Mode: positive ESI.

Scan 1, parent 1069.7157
86.0966 Th / 15.0 C5H12N+
104.1071 Th / 100.0 C5H14NO+
146.9819 Th / 11.7 C2H5NaO4P+
341.3060 Th / 4.9
487.2801 Th / 32.6
488.2844 Th / 2.3
546.3538 Th / 31.1
547.3593 Th / 3.4
Annotation?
Ion formula C52H108N2NaO14P2+; adduct and structure open. Likely class: Glycerophospholipids. Confidence 0.99. It comes off at 6.9 min.

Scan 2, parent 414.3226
57.0702 Th / 3.8
60.0813 Th / 12.6 C3H10N+
71.0858 Th / 13.2 C5H11+
80.9479 Th / 9.4
85.0286 Th / 100.0 C4H5O2+
85.1013 Th / 10.1 C6H13+
89.0597 Th / 18.2
90.9768 Th / 17.2
121.0648 Th / 22.0 C8H9O+
133.0858 Th / 8.6
165.0912 Th / 13.6 C10H13O2+
180.9320 Th / 2.2
220.9337 Th / 3.9
247.1057 Th / 2.7
271.1536 Th / 27.5 C14H23O5+
345.2385 Th / 4.0
Identity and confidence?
CAR 16:1;O, C23H43NO5, [M+H]+; acylcarnitine by its class-specific fragments. The places of the oxygens and of any double bond are not determined. It comes off at 7.0 min.

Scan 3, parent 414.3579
57.0704 Th / 6.6 C4H9+
60.0813 Th / 9.5 C3H10N+
71.0859 Th / 7.2 C5H11+
80.9480 Th / 7.4
85.0285 Th / 100.0 C4H5O2+
85.1012 Th / 6.8 C6H13+
89.0597 Th / 10.7
90.9767 Th / 8.7
121.0648 Th / 11.9 C8H9O+
133.0860 Th / 3.2
151.0753 Th / 8.4 C9H11O2+
165.0912 Th / 7.4 C10H13O2+
220.9353 Th / 2.4
271.1544 Th / 16.7
346.2398 Th / 2.4
355.2837 Th / 3.1
397.2903 Th / 2.1
414.3587 Th / 49.2 precursor
What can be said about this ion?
Level 3: CAR 17:0 | C24H47NO4 | [M+H]+. Branching and the place of the chain on the backbone are not determined. It comes off at 7.0 min.

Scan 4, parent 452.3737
55.0549 Th / 2.1
60.0812 Th / 15.1 C3H10N+
69.0703 Th / 7.9 C5H9+
81.0702 Th / 2.5
83.0857 Th / 7.9 C6H11+
85.0286 Th / 100.0 C4H5O2+
90.9768 Th / 2.4
95.0857 Th / 3.2
97.1013 Th / 6.9 C7H13+
109.1014 Th / 2.6
144.1021 Th / 2.9
452.3740 Th / 59.1 precursor
Identity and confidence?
Ion formula C27H50NO4+; adduct and structure open. Likely class: Fatty Acyls. Confidence 1.00. It comes off at 7.0 min.

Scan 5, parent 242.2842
57.0704 Th / 32.6 C4H9+
71.0859 Th / 28.7 C5H11+
84.8976 Th / 1.6
85.1012 Th / 15.5 C6H13+
159.9693 Th / 2.7
178.9581 Th / 2.1
242.2844 Th / 100.0 precursor
Best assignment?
Ion formula C16H36N+; adduct and structure open. Likely class: Organonitrogen compounds. Confidence 1.00. It comes off at 6.9 min.
